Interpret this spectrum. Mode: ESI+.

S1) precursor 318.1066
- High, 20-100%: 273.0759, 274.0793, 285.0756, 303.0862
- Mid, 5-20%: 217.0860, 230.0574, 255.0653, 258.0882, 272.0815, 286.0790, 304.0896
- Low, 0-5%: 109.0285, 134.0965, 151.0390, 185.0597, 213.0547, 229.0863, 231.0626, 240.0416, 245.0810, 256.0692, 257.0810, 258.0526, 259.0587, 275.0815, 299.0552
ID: Unknown. It comes off at 4.4 min.

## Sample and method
Species: Alternaria
Acquired on: Q Exactive
Study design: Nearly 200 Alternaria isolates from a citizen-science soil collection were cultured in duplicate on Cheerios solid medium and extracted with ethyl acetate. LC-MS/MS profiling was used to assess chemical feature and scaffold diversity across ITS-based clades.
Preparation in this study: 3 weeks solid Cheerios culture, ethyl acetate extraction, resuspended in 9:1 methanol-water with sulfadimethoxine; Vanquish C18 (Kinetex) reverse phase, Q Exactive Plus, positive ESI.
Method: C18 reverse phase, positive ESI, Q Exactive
Material: fungal culture extract
Extract: ethyl acetate
Time: 3 weeks
Data set: Chemical and Genetic Fungal Diversity
Keywords: LCMS, ALTERNARIA
Repository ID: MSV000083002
